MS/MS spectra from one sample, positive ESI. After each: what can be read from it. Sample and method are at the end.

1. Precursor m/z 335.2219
• 335.2217,1000 = C20H31O4+ precursor
• 318.1773,339
• 317.2113,593 = C20H29O3+ (H2O lost)
• 317.1750,472
• 299.2009,440 = C20H27O2+ (2 H2O lost)
• 261.1488,344 = C16H21O3+ (C4H10O lost)
• 257.1537,328 = C17H21O2+ (C3H10O2 lost)
• 133.1012,372 = C10H13+
• 121.1012,455 = C9H13+
• 119.0856,384 = C9H11+
• 109.1013,548 = C8H13+
• 107.0856,496 = C8H11+
• 95.0856,687 = C7H11+
• 81.0700,392 = C6H9+
Interpretation: Ion formula C20H31O4+; adduct and structure open. RT 5.5 min.

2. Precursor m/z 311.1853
• 311.1891,133 = C17H27O5+ precursor
• 293.1750,185 = C17H25O4+ (H2O lost)
• 255.1224,148 = C13H19O5+ (C4H8 lost)
• 237.1120,795 = C13H17O4+ (C4H10O lost)
• 209.1172,1000 = C12H17O3+ (C5H10O2 lost)
• 129.0547,134 = C6H9O3+ (C11H18O2 lost)
• 123.0806,143 = C8H11O+ (C9H16O4 lost)
• 121.1012,182 = C9H13+ (C8H14O5 lost)
• 119.0857,135 = C9H11+ (C8H16O5 lost)
• 109.1013,189 = C8H13+
• 107.0856,187 = C8H11+
• 95.0855,192 = C7H11+
• 93.0699,132 = C7H9+
• 81.0701,172 = C6H9+
Interpretation: Likely formula C17H26O5 ([M+H]+, ion C17H27O5+). RT 5.6 min.

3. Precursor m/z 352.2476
• 335.2220,674 = C20H31O4+ (NH3 lost)
• 317.2112,1000 = C20H29O3+ (H2O + NH3 lost)
• 303.1954,161 = C19H27O3+ (CH7NO lost)
• 299.2007,272 = C20H27O2+ (2 H2O + NH3 lost)
• 285.1850,230 = C19H25O2+ (CH9NO2 lost)
• 257.1898,146 = C18H25O+ (C2H9NO3 lost)
• 239.1638,671 = C14H23O3+ (C6H11NO lost)
• 224.1650,101 = C13H22NO2+ (C7H12O2 lost)
• 215.1434,163
• 207.1381,320 = C13H19O2+ (C7H15NO2 lost)
• 189.1274,157 = C13H17O+ (C7H17NO3 lost)
• 147.1170,136 = C11H15+
• 95.0856,208 = C7H11+
• 81.0701,96 = C6H9+
Interpretation: Likely formula C20H30O4 ([M+NH4]+, ion C20H34NO4+). RT 5.8 min.

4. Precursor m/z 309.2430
• 309.2430,598 = C19H33O3+ precursor
• 291.1957,910
• 277.2168,874 = C18H29O2+ (CH4O lost)
• 149.0964,719 = C10H13O+ (C9H20O2 lost)
• 133.1012,650 = C10H13+ (C9H20O3 lost)
• 125.0962,580 = C8H13O+ (C11H20O2 lost)
• 123.0806,574 = C8H11O+ (C11H22O2 lost)
• 121.1014,868 = C9H13+ (C10H20O3 lost)
• 119.0858,621 = C9H11+ (C10H22O3 lost)
• 109.1013,837 = C8H13+
• 107.0857,975 = C8H11+
• 95.0857,1000 = C7H11+
• 93.0699,616 = C7H9+
• 81.0701,802 = C6H9+
Interpretation: Ion formula C19H33O3+; adduct and structure open. Class: Fatty Acyls. RT 5.7 min.

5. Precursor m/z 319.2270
• 319.2270,324 = C20H31O3+ precursor
• 301.2164,284 = C20H29O2+ (H2O lost)
• 301.1799,137
• 261.1851,1000 = C17H25O2+ (C3H6O lost)
• 245.1539,213 = C16H21O2+ (C4H10O lost)
• 235.0966,148
• 233.1538,405 = C15H21O2+ (C5H10O lost)
• 159.1169,130 = C12H15+ (C8H16O3 lost)
• 121.1013,190 = C9H13+ (C11H18O3 lost)
• 113.0598,147 = C6H9O2+
• 109.1012,200 = C8H13+
• 107.0856,205 = C8H11+
• 97.0649,149 = C6H9O+
• 95.0856,156 = C7H11+
Interpretation: Ion formula C20H31O3+; adduct and structure open. RT 5.8 min.

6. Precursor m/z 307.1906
• 307.1903,996 = C18H27O4+ precursor
• 289.1802,1000 = C18H25O3+ (H2O lost)
• 261.1852,426 = C17H25O2+ (CH2O2 lost)
• 243.1018,763
• 215.1070,525
• 159.1170,390 = C12H15+ (C6H12O4 lost)
• 133.1013,440 = C10H13+ (C8H14O4 lost)
• 121.1013,426 = C9H13+ (C9H14O4 lost)
• 119.0857,469 = C9H11+ (C9H16O4 lost)
• 109.1013,466 = C8H13+ (C10H14O4 lost)
• 107.0856,460 = C8H11+
• 105.0336,850 = C7H5O+
• 95.0856,585 = C7H11+
• 81.0701,433 = C6H9+
Interpretation: Ion formula C18H27O4+; adduct and structure open. Another ion of the same compound would help confirm this. RT 5.6 min.

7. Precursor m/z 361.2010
• 361.2011,1000 = C21H29O5+ precursor
• 343.1914,409 = C21H27O4+ (H2O lost)
• 283.1702,286 = C19H23O2+ (C2H6O3 lost)
• 198.1491,357
• 145.1013,302 = C11H13+
• 133.1011,309 = C10H13+
• 121.1012,289 = C9H13+
• 119.0856,309 = C9H11+
• 109.1012,310 = C8H13+
• 107.0855,354 = C8H11+
• 95.0856,328 = C7H11+
• 95.0493,303 = C6H7O+
• 93.0699,312 = C7H9+
• 81.0701,345 = C6H9+
Interpretation: Ion formula C21H29O5+; adduct and structure open. RT 5.5 min.

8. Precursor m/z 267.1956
• 249.1850,1000 = C16H25O2+ (H2O lost)
• 235.1328,65
• 231.1745,65 = C16H23O+ (2 H2O lost)
• 221.1901,145 = C15H25O+ (CH2O2 lost)
• 213.1638,70 = C16H21+ (3 H2O lost)
• 203.1795,167 = C15H23+ (CH2O2 + H2O lost)
• 189.1638,182 = C14H21+ (C2H6O3 lost)
• 177.1638,74 = C13H21+ (C3H6O3 lost)
• 163.1481,142 = C12H19+ (C4H8O3 lost)
• 161.1325,91 = C12H17+ (C4H10O3 lost)
• 147.1169,133 = C11H15+ (C5H12O3 lost)
• 133.1012,113 = C10H13+ (C6H14O3 lost)
• 107.0855,72 = C8H11+ (C8H16O3 lost)
• 95.0855,78 = C7H11+ (C9H16O3 lost)
Interpretation: Level 3: related to the [M+H-H2O]+ ion of 12,15-dihydroxy-7-methyl-8-oxabicyclo[11.3.0]hexadeca-2,10-dien-9-one, CC1CCCC=CC2CC(O)CC2C(O)C=CC(=O)O1, with +H4 (+4.0313 Da). Ion formula C16H27O3+. The link is tentative. RT 5.5 min.

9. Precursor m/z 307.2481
• 289.1795,302
• 271.1695,144
• 261.1848,148
• 173.1537,1000 = C10H21O2+ (C6H14O3 lost)
• 133.1013,149 = C10H13+ (C6H22O5 lost)
• 121.1014,158 = C9H13+ (C7H22O5 lost)
• 117.0911,665 = C6H13O2+ (C10H22O3 lost)
• 115.1118,836 = C7H15O+ (C9H20O4 lost)
• 109.1013,148 = C8H13+ (C8H22O5 lost)
• 109.0650,140 = C7H9O+ (C9H26O4 lost)
• 107.0856,160 = C8H11+
• 95.0856,187 = C7H11+
• 91.0543,131 = C7H7+
• 81.0701,143 = C6H9+
Interpretation: Likely formula C16H34O5 ([M+H]+, ion C16H35O5+). Class: Organooxygen compounds. RT 5.6 min.

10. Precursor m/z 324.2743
• 307.2479,545 = C16H35O5+ (NH3 lost)
• 307.1908,147
• 289.1802,116
• 271.1696,41
• 261.1851,65
• 233.1541,41
• 231.1954,41 = C13H27O3+ (C3H11NO2 lost)
• 175.1332,71 = C9H19O3+ (C7H19NO2 lost)
• 173.1537,1000 = C10H21O2+ (C6H17NO3 lost)
• 155.1067,104 = C9H15O2+ (C7H23NO3 lost)
• 117.0910,423 = C6H13O2+
• 115.1118,663 = C7H15O+
• 101.0962,66 = C6H13O+
• 97.1012,60 = C7H13+
Interpretation: Likely formula C16H34O5 ([M+NH4]+, ion C16H38NO5+). Class: Organooxygen compounds. RT 5.6 min.
Candidates for C16H34O5 [M+NH4]+, with the chance of each: CCCCOCC(C)OCC(C)OCC(C)OCC(C)O (45%) | 3-[3-[3-(3-butoxypropoxy)propoxy]propoxy]propan-1-ol, CCCCOCCCOCCCOCCCOCCCO (16%) | 2-[2-[2-(2-butoxypropoxy)propoxy]propoxy]propan-1-ol, CCCCOC(C)COC(C)COC(C)COC(C)CO (4%) | none of these (35%)

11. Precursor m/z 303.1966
• 303.1955,1000 = C19H27O3+ precursor
• 285.1849,611 = C19H25O2+ (H2O lost)
• 254.1470,276
• 243.1747,234 = C17H23O+ (C2H4O2 lost)
• 147.1169,210 = C11H15+ (C8H12O3 lost)
• 145.1012,221 = C11H13+ (C8H14O3 lost)
• 133.1013,256 = C10H13+ (C9H14O3 lost)
• 121.1012,261 = C9H13+ (C10H14O3 lost)
• 119.0856,259 = C9H11+ (C10H16O3 lost)
• 109.1013,330 = C8H13+ (C11H14O3 lost)
• 107.0855,255 = C8H11+ (C11H16O3 lost)
• 95.0856,401 = C7H11+
• 93.0700,220 = C7H9+
• 81.0701,281 = C6H9+
Interpretation: Ion formula C19H27O3+; adduct and structure open. RT 5.8 min.

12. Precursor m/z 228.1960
• 228.1963,123 = C13H26NO2+ precursor
• 211.1695,103 = C13H23O2+ (NH3 lost)
• 193.1587,299 = C13H21O+ (H2O + NH3 lost)
• 175.1482,696 = C13H19+ (2 H2O + NH3 lost)
• 151.1482,111 = C11H19+ (C2H7NO2 lost)
• 147.1169,119 = C11H15+ (C2H11NO2 lost)
• 133.1012,212 = C10H13+ (C3H13NO2 lost)
• 119.0856,177 = C9H11+ (C4H15NO2 lost)
• 109.1012,653 = C8H13+ (C5H13NO2 lost)
• 97.1012,268 = C7H13+ (C6H13NO2 lost)
• 95.0855,1000 = C7H11+ (C6H15NO2 lost)
• 93.0699,127 = C7H9+ (C6H17NO2 lost)
• 83.0857,365 = C6H11+ (C7H15NO2 lost)
• 81.0701,406 = C6H9+ (C7H17NO2 lost)
Interpretation: Ion formula C13H26NO2+; adduct and structure open. Class: Fatty Acyls. RT 5.6 min.

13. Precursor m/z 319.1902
• 319.1913,1000 = C19H27O4+ precursor
• 301.2172,354
• 301.1811,765 = C19H25O3+ (H2O lost)
• 283.1705,294 = C19H23O2+ (2 H2O lost)
• 273.1859,296 = C18H25O2+ (CH2O2 lost)
• 145.1012,335 = C11H13+ (C8H14O4 lost)
• 133.1012,305 = C10H13+ (C9H14O4 lost)
• 121.1012,369 = C9H13+ (C10H14O4 lost)
• 119.0856,316 = C9H11+
• 109.1012,368 = C8H13+
• 109.0649,279 = C7H9O+
• 107.0855,438 = C8H11+
• 95.0855,450 = C7H11+
• 81.0701,355 = C6H9+
Interpretation: Ion formula C19H27O4+; adduct and structure open. RT 5.5 min.

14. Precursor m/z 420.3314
• 195.1228,822 = C8H19O5+
• 191.1795,333 = C14H23+
• 153.1275,151 = C10H17O+
• 151.0967,148 = C6H15O4+
• 149.1327,114 = C11H17+
• 135.1169,1000 = C10H15+
• 133.0860,220
• 121.1012,250 = C9H13+
• 109.1013,192 = C8H13+
• 107.0856,301 = C8H11+
• 95.0856,288 = C7H11+
• 93.0700,138 = C7H9+
• 89.0598,409
• 83.0857,148 = C6H11+
Interpretation: Likely formula C22H42O6 ([M+NH4]+, ion C22H46NO6+). RT 5.7 min.

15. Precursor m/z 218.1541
• 218.1541,1000 = C14H20NO+ precursor
• 164.1072,583 = C10H14NO+ (C4H6 lost)
• 146.0966,68 = C10H12N+ (C4H8O lost)
• 119.0493,911 = C8H7O+ (C6H13N lost)
• 118.0653,58 = C8H8N+ (C6H12O lost)
• 109.0650,19
• 93.0699,33
• 91.0543,18
Interpretation: Likely formula C14H19NO ([M+H]+, ion C14H20NO+). Class: Benzene and substituted derivatives. RT 5.6 min.

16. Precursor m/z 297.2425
• 209.1901,284 = C14H25O+ (C4H8O2 lost)
• 191.1795,294 = C14H23+ (C4H10O3 lost)
• 153.1274,149 = C10H17O+ (C8H16O2 lost)
• 149.1326,127 = C11H17+ (C7H16O3 lost)
• 141.0911,106 = C8H13O2+ (C10H20O lost)
• 135.1169,1000 = C10H15+ (C8H18O3 lost)
• 121.1012,288 = C9H13+ (C9H20O3 lost)
• 119.0857,89 = C9H11+ (C9H22O3 lost)
• 111.0805,132 = C7H11O+ (C11H22O2 lost)
• 109.1012,192 = C8H13+ (C10H20O3 lost)
• 107.0856,440 = C8H11+ (C10H22O3 lost)
• 95.0856,207 = C7H11+
• 93.0699,231 = C7H9+
• 83.0857,221 = C6H11+
Interpretation: Ion formula C18H33O3+; adduct and structure open. RT 5.7 min.

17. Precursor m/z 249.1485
• 249.1492,727 = C15H21O3+ precursor
• 231.1732,134
• 231.1382,566 = C15H19O2+ (H2O lost)
• 189.1637,103
• 189.1276,119 = C13H17O+ (C2H4O2 lost)
• 179.0704,221 = C10H11O3+ (C5H10 lost)
• 175.1118,220 = C12H15O+ (C3H6O2 lost)
• 173.1327,114 = C13H17+ (C2H4O3 lost)
• 149.0598,408 = C9H9O2+ (C6H12O lost)
• 135.0805,195 = C9H11O+ (C6H10O2 lost)
• 133.1012,108 = C10H13+ (C5H8O3 lost)
• 121.1012,156 = C9H13+ (C6H8O3 lost)
• 119.0856,115 = C9H11+ (C6H10O3 lost)
• 85.0649,1000 = C5H9O+ (C10H12O2 lost)
Interpretation: Ion formula C15H21O3+; adduct and structure open. RT 5.7 min.

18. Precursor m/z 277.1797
• 277.1801,1000 = C17H25O3+ precursor
• 259.1695,547 = C17H23O2+ (H2O lost)
• 217.1587,281 = C15H21O+ (C2H4O2 lost)
• 217.1231,311 = C14H17O2+ (C3H8O lost)
• 149.0236,697 = C8H5O3+ (C9H20 lost)
• 133.1013,326 = C10H13+ (C7H12O3 lost)
• 123.0805,460 = C8H11O+ (C9H14O2 lost)
• 121.1012,330 = C9H13+ (C8H12O3 lost)
• 119.0856,321 = C9H11+ (C8H14O3 lost)
• 109.1013,279 = C8H13+ (C9H12O3 lost)
• 107.0856,384 = C8H11+ (C9H14O3 lost)
• 95.0857,305 = C7H11+ (C10H14O3 lost)
• 93.0700,281 = C7H9+ (C10H16O3 lost)
• 81.0701,310 = C6H9+ (C11H16O3 lost)
Interpretation: Ion formula C17H25O3+; adduct and structure open. RT 5.6 min.

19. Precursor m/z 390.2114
• 373.1860,1000 = C18H29O8+ (NH3 lost)
• 245.1384,86 = C12H21O5+ (C6H11NO3 lost)
• 227.1278,128 = C12H19O4+ (C6H13NO4 lost)
• 187.0965,967 = C9H15O4+
• 169.0860,173 = C9H13O3+
• 147.0652,43 = C6H11O4+
• 141.0910,24
• 129.0546,192 = C6H9O3+
• 111.0441,463 = C6H7O2+
• 101.0598,150 = C5H9O2+
• 95.0855,31
• 85.0285,22
• 83.0493,87 = C5H7O+
Interpretation: Ion formula C18H32NO8+; adduct and structure open. Class: Carboxylic acids and derivatives. RT 5.5 min.

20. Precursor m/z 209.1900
• 209.1892,1000 = C14H25O+ precursor
• 167.1432,82 = C11H19O+ (C3H6 lost)
• 153.1275,381 = C10H17O+ (C4H8 lost)
• 153.0912,266
• 135.1169,234 = C10H15+ (C4H10O lost)
• 125.0962,291 = C8H13O+ (C6H12 lost)
• 121.1013,130 = C9H13+ (C5H12O lost)
• 111.0805,119 = C7H11O+ (C7H14 lost)
• 109.1013,158 = C8H13+ (C6H12O lost)
• 107.0856,192 = C8H11+ (C6H14O lost)
• 97.0648,76 = C6H9O+ (C8H16 lost)
• 95.0856,314 = C7H11+ (C7H14O lost)
• 93.0700,111 = C7H9+ (C7H16O lost)
• 83.0857,110 = C6H11+ (C8H14O lost)
Interpretation: Ion formula C14H25O+; adduct and structure open. Co-elutes with scan 16, which gives this ion as a fragment: possibly formed in the source. RT 5.7 min.

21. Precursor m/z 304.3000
• 304.3001,1000 = C21H38N+ precursor
• 287.1638,24
• 286.1876,17
• 269.1544,17
• 241.1411,34
• 223.1316,18
• 212.2374,259 = C14H30N+ (C7H8 lost)
• 183.1018,40
• 167.1430,17
• 121.0648,20
• 105.0700,80 = C8H9+ (C13H29N lost)
• 95.0858,16
• 91.0543,468 = C7H7+
• 81.0701,17
Interpretation: [M]+ of C21H38N: Benzododecinium, CCCCCCCCCCCC[N+](C)(C)Cc1ccccc1, or an isomer much like it. Class: Benzene and substituted derivatives. RT 5.7 min.
Candidates for C21H38N [M]+, with the chance of each: Benzododecinium, CCCCCCCCCCCC[N+](C)(C)Cc1ccccc1 (91%) | none of these (9%)

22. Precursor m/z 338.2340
• 321.2072,1000 = C19H29O4+ (NH3 lost)
• 321.1701,386
• 303.1964,951 = C19H27O3+ (H2O + NH3 lost)
• 303.1602,242
• 293.2122,277 = C18H29O3+ (CH3NO lost)
• 285.1850,542 = C19H25O2+ (2 H2O + NH3 lost)
• 275.2013,469 = C18H27O2+ (CH5NO2 lost)
• 257.1906,278 = C18H25O+ (CH7NO3 lost)
• 151.1118,245 = C10H15O+ (C9H17NO3 lost)
• 135.1170,260 = C10H15+
• 123.1169,295 = C9H15+
• 121.1013,248 = C9H13+
• 109.1013,252 = C8H13+
• 95.0856,306 = C7H11+
Interpretation: Likely formula C19H28O4 ([M+NH4]+, ion C19H32NO4+). RT 5.6 min.

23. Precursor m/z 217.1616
• 217.1620,1000 = C12H25OS+ precursor
• 199.1118,148
• 189.0910,58
• 175.1118,45
• 171.1167,48
• 157.1014,69
• 119.0527,78 = C5H11OS+ (C7H14 lost)
• 111.1169,168 = C8H15+ (C4H10OS lost)
• 105.0370,90 = C4H9OS+ (C8H16 lost)
• 97.1012,234 = C7H13+ (C5H12OS lost)
• 91.0213,132 = C3H7OS+ (C9H18 lost)
• 85.1013,76 = C6H13+ (C6H12OS lost)
• 83.0857,134 = C6H11+ (C6H14OS lost)
• 77.0058,188 = C2H5OS+ (C10H20 lost)
Interpretation: Likely formula C12H24OS ([M+H]+, ion C12H25OS+). RT 5.5 min.

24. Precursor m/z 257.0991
• 257.0992,711 = C16H17OS+ precursor
• 240.0968,1000 = C16H16S+•
• 239.1433,46
• 225.0732,100 = C15H13S+ (CH4O lost)
• 215.1431,24
• 211.1484,23
• 211.0576,54 = C14H11S+ (C2H6O lost)
• 197.1325,28
Interpretation: Likely formula C16H16OS ([M+H]+, ion C16H17OS+). RT 5.7 min.
Candidates for C16H16OS [M+H]+, with the chance of each: 3-ethyl-8-methyl-6H-benzo[c]thiochromene 5-oxide, CCc1ccc2c(c1)S(=O)Cc1cc(C)ccc1-2 (4%) | 2,9,9-trimethylthioxanthene 10-oxide, Cc1ccc2c(c1)C(C)(C)c1ccccc1S2=O (3%) | CCc1ccc2c(c1)S(=O)c1cc(CC)ccc1-2 (in silico) (3%) | none of these (90%)

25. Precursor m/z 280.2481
• 263.2216,225 = C14H31O4+ (NH3 lost)
• 263.1645,34
• 262.1873,26
• 248.1659,20
• 238.1307,30
• 235.1331,67
• 151.0966,1000 = C6H15O4+ (C8H19N lost)
• 133.0860,256
• 121.1015,21
• 107.0703,52 = C4H11O3+ (C10H23NO lost)
• 95.0857,33
• 89.0598,987
• 81.0701,25
Interpretation: Likely formula C14H30O4 ([M+NH4]+, ion C14H34NO4+). Class: Organooxygen compounds. RT 5.7 min.
Candidates for C14H30O4 [M+NH4]+, with the chance of each: 2-[2-(2-octoxyethoxy)ethoxy]ethanol, CCCCCCCCOCCOCCOCCO (43%) | none of these (57%)

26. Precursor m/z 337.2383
• 337.2356,1000 = C20H33O4+ precursor
• 319.2271,188 = C20H31O3+ (H2O lost)
• 301.2158,139 = C20H29O2+ (2 H2O lost)
• 195.1015,87 = C11H15O3+ (C9H18O lost)
• 151.1119,209 = C10H15O+ (C10H18O3 lost)
• 133.1012,88 = C10H13+
• 123.1169,87 = C9H15+
• 121.1012,119 = C9H13+
• 119.0856,85 = C9H11+
• 109.1013,109 = C8H13+
• 107.0856,90 = C8H11+
• 95.0856,135 = C7H11+
• 93.0700,73 = C7H9+
• 81.0701,96 = C6H9+
Interpretation: Ion formula C20H33O4+; adduct and structure open. RT 5.7 min.

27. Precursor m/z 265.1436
• 247.1695,101
• 233.1526,188
• 233.1175,1000 = C14H17O3+ (CH4O lost)
• 205.1590,65
• 205.1225,927 = C13H17O2+ (C2H4O2 lost)
• 191.1068,177 = C12H15O2+ (C3H6O2 lost)
• 173.1326,51 = C13H17+ (C2H4O4 lost)
• 149.0599,866 = C9H9O2+ (C6H12O2 lost)
• 121.1012,52 = C9H13+ (C6H8O4 lost)
• 121.0284,103 = C7H5O2+ (C8H16O2 lost)
• 109.1012,50 = C8H13+ (C7H8O4 lost)
• 107.0856,49 = C8H11+ (C7H10O4 lost)
• 95.0856,51 = C7H11+ (C8H10O4 lost)
• 95.0492,59 = C6H7O+ (C9H14O3 lost)
Interpretation: Likely formula C15H20O4 ([M+H]+, ion C15H21O4+). Class: Organooxygen compounds. RT 5.7 min.
Candidates for C15H20O4 [M+H]+, with the chance of each: methyl 6-(4-ethoxyphenyl)-6-oxohexanoate, CCOc1ccc(C(=O)CCCCC(=O)OC)cc1 (44%) | none of these (56%)

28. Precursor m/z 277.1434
• 277.1440,88 = C16H21O4+ precursor
• 259.1696,62
• 259.1334,32
• 245.1174,32
• 217.1227,30
• 203.0703,107 = C12H11O3+ (C4H10O lost)
• 175.0755,124 = C11H11O2+ (C5H10O2 lost)
• 171.1378,27
• 161.0597,40 = C10H9O2+ (C6H12O2 lost)
• 149.0234,1000 = C8H5O3+ (C8H16O lost)
• 131.0856,30
• 121.1012,27
• 107.0856,33
• 105.0699,27
Interpretation: Ion formula C16H21O4+; adduct and structure open. RT 5.6 min.

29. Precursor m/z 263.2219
• 245.1544,98
• 231.1382,94
• 231.1023,62
• 203.1435,101
• 175.0580,88
• 151.0967,377 = C6H15O4+ (C8H16 lost)
• 133.1011,62 = C10H13+ (C4H18O4 lost)
• 133.0861,156
• 121.1013,66 = C9H13+ (C5H18O4 lost)
• 119.0857,77 = C9H11+ (C5H20O4 lost)
• 107.0856,70 = C8H11+ (C6H20O4 lost)
• 95.0856,78 = C7H11+ (C7H20O4 lost)
• 89.0598,1000
• 81.0701,70 = C6H9+ (C8H22O4 lost)
Interpretation: Likely formula C14H30O4 ([M+H]+, ion C14H31O4+). Class: Organooxygen compounds. RT 5.7 min.
Candidates for C14H30O4 [M+H]+, with the chance of each: 2-[2-(2-octoxyethoxy)ethoxy]ethanol, CCCCCCCCOCCOCCOCCO (14%) | none of these (86%)

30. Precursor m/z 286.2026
• 269.1750,809 = C15H25O4+ (NH3 lost)
• 254.2115,78
• 251.2007,58
• 237.1486,115 = C14H21O3+ (CH7NO lost)
• 195.1380,1000 = C12H19O2+ (C3H9NO2 lost)
• 193.1588,82 = C13H21O+ (C2H7NO3 lost)
• 191.1431,58 = C13H19O+ (C2H9NO3 lost)
• 151.1482,67 = C11H19+ (C4H9NO4 lost)
• 149.1326,77 = C11H17+ (C4H11NO4 lost)
• 139.0754,64 = C8H11O2+ (C7H17NO2 lost)
• 137.0962,66 = C9H13O+ (C6H15NO3 lost)
• 135.0805,80 = C9H11O+ (C6H17NO3 lost)
• 109.1013,120 = C8H13+ (C7H15NO4 lost)
• 95.0856,62 = C7H11+ (C8H17NO4 lost)
Interpretation: Likely formula C15H24O4 ([M+NH4]+, ion C15H28NO4+). RT 5.8 min.

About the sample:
Source given for the study: environmental samples
Instrument: Q Exactive
Study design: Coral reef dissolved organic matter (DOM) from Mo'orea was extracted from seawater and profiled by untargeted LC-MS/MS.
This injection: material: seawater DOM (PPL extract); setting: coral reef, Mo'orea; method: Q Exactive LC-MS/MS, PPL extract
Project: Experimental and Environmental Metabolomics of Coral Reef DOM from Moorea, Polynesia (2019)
